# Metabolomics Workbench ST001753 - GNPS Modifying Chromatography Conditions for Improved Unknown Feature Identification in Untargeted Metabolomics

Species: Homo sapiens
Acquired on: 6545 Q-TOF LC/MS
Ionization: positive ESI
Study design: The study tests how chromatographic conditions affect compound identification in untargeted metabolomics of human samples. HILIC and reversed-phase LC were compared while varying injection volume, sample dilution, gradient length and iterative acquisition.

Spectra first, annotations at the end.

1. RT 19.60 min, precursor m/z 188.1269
{"ions": {"188.1246": 317, "172.9984": 41, "114.0924": 74, "58.0655": [999, "C3H8N+"]}}
2. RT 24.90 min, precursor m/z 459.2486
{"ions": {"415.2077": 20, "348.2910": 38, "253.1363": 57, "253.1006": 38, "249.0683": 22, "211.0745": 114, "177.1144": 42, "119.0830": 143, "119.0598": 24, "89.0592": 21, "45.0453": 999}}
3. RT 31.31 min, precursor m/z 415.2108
{"ions": {"277.1148": 34, "267.2474": 71, "255.1158": 96, "155.1056": [78, "C9H15O2+"], "137.0562": 31, "135.0774": 56, "119.0857": [999, "C9H11+"], "99.0437": [134, "C5H7O2+"], "70.0405": 105, "59.0483": [195, "C3H7O+"], "57.0316": 39, "46.0488": 114}}
4. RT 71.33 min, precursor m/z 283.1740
{"ions": {"229.1931": 59, "215.0813": 46, "193.0971": 33, "135.1183": 22, "133.0773": 21, "127.1071": 83, "98.0949": 37, "90.0624": 136, "89.0601": [606, "C4H9O2+"], "69.0346": 99, "45.0588": 29, "45.0343": [999, "C2H5O+"], "43.0539": [83, "C3H7+"], "43.0191": 76}}
5. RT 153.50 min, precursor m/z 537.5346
{"ions": {"537.5371": [496, "C34H69N2O2+ precursor"], "449.2364": 134, "413.3273": 95, "383.1888": 91, "327.9705": 117, "299.3062": [999, "C18H39N2O+"], "282.2788": [833, "C18H36NO+"], "281.2946": [839, "C18H37N2+"], "281.0479": 176, "264.1888": 114, "224.0549": 135, "163.0721": 122, "59.0599": [136, "C2H7N2+"], "45.0442": 91}}
6. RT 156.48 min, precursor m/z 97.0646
{"ions": {"80.0136": 144, "79.0349": 60, "67.0516": 39, "57.0335": [121, "C3H5O+ (C3H4 lost)"], "55.0535": [233, "C4H7+ (C2H2O lost)"], "43.0180": [999, "C2H3O+ (C4H6 lost)"], "42.0345": 111, "41.0391": [450, "C3H5+ (C3H4O lost)"]}}

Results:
1 (188.1269): Ion formula C9H18NO3+; adduct and structure open. Estimated probability 0.99.
2 (459.2486): Unknown.
3 (415.2108): Ion formula C24H31O6+; adduct and structure open.
Structure candidates, most likely first: Dimethyldibenzylidene sorbitol, Cc1ccc(C2OC3COC(c4ccc(C)c(C)c4)OC3C(C(O)CO)O2)cc1C as [M+H]+: 13%; CCc1ccc(C2OC3COC(c4ccc(CC)cc4)OC3C(C(O)CO)O2)cc1 as [M+H]+: 8%; Schizandrin, COc1cc2c(c(OC)c1OC)-c1c(cc(OC)c(OC)c1OC)CC(C)(O)C(C)C2 as [M+H-H2O]+: 3%; Cc1ccc(C2OC3COC(c4ccc(C)cc4C)OC3C(C(O)CO)O2)c(C)c1 as [M+H]+: 3%; something else: 73%
4 (283.1740): Likely formula C12H26O7 ([M+H]+, ion C12H27O7+). Class: Organooxygen compounds. Estimated probability 0.93.
Structure candidates for C12H26O7 [M+H]+, most likely first: Hexaethylene glycol, OCCOCCOCCOCCOCCOCCO: 35%; something else: 65%
5 (537.5346): Likely formula C34H68N2O2 ([M+H]+, ion C34H69N2O2+). Class: Fatty Acyls. Estimated probability 0.93.
Structure candidates for C34H68N2O2 [M+H]+, most likely first: N-[2-(hexadecanoylamino)ethyl]hexadecanamide, CCCCCCCCCCCCCCCC(=O)NCCNC(=O)CCCCCCCCCCCCCCC: 46%; 2-hexyl-N-[2-(2-hexyldecanoylamino)ethyl]decanamide, CCCCCCCCC(CCCCCC)C(=O)NCCNC(=O)C(CCCCCC)CCCCCCCC: 3%; something else: 51%
6 (97.0646): Ion formula C6H9O+; adduct and structure open. Possibly formed in the source.
